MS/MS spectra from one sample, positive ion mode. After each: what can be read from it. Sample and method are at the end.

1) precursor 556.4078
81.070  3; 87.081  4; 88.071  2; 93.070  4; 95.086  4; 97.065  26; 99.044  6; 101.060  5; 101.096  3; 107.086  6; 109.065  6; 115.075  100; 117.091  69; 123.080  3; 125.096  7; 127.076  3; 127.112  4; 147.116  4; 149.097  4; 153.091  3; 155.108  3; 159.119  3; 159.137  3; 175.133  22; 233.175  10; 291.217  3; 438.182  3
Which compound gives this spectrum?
Main product ions: 117.091 C6H13O2+, 115.075 C6H11O2+. C27H58NO10+; most likely C27H54O10 as [M+NH4]+. No structure assigned. Retention 4.8 min.

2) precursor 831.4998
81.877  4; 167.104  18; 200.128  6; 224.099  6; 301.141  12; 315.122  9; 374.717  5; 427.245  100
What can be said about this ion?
Fragment formulas: 427.245 C24H36NaO5+, 315.122 C18H19O5+, 301.141 C16H22NaO4+, 167.104 C8H16NaO2+. Composition C48H72NaO10+; not identified further. Class: Benzene and substituted derivatives. Retention 7.1 min.

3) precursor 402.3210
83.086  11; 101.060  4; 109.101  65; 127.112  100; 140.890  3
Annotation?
Composition C22H44NO5+; not identified further. Retention 7.1 min.

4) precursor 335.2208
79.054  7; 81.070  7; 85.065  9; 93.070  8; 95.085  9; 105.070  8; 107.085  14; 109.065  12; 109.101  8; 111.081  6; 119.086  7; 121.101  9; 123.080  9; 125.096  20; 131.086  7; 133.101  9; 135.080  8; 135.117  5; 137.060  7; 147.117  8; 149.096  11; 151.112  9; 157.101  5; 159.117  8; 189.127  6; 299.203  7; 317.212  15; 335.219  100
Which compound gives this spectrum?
No confident match or formula. Retention 5.2 min.

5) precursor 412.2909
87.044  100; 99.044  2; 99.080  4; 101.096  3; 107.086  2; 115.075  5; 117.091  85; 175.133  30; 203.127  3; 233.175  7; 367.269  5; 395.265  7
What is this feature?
C19H42NO8+; most likely C19H38O8 as [M+NH4]+. No structure assigned. Retention 4.3 min.
Possible structures for C19H38O8 [M+NH4]+ (probability): CC(O)COC(C)COC(C)COC(C)COC(C)COC(C)COC=O (in silico), p=14% | CC(COC(C)COC(C)COC(C)COC(C)COC(C)CO)OC=O (in silico), p=6% | not listed, p=80%

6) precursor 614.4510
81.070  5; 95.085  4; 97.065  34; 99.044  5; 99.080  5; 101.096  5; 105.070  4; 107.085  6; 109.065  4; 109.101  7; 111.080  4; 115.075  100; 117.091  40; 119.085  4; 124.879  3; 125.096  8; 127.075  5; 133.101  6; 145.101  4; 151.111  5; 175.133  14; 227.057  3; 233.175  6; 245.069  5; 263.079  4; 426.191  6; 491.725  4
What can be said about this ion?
C30H64NO11+; most likely C30H60O11 as [M+NH4]+. No structure assigned. Class: Organooxygen compounds. Retention 5.1 min.
Possible structures for C30H60O11 [M+NH4]+ (probability): CC(O)COC(C)COC(C)COC(C)COC(C)COC(C)COC(C)COC(C)COC(C)COCC1CO1 (in silico), p=14% | CC(CO)OCC(C)OCC(C)OCC(C)OCC(C)OCC(C)OCC(C)OCC(C)OCC(C)OCC1CO1 (in silico), p=3% | not listed, p=83%

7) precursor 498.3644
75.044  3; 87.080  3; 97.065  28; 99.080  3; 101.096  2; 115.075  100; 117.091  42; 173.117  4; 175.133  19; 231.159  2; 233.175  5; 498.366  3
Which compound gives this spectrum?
C24H52NO9+; most likely C24H48O9 as [M+NH4]+. No structure assigned. Retention 4.5 min.

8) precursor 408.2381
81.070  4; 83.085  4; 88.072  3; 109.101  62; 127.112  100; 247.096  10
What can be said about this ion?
Tentative composition C22H34NO6+. Retention 5.9 min.

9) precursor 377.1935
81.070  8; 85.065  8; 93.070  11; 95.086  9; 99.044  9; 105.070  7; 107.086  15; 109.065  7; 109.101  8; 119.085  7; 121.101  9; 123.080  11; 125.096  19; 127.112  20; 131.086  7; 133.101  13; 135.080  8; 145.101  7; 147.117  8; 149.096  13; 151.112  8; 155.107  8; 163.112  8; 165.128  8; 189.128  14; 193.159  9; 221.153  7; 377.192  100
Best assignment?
Composition C19H30NaO6+; not identified further. Another ion of the same compound would help confirm this. Retention 4.5 min.

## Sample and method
Species named by the depositors: Homo sapiens
Mass spectrometer: Q Exactive
Preparation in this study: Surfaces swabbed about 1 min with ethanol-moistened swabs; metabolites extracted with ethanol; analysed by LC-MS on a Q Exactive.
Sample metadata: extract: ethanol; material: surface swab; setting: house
Title: Homechem LCMS data
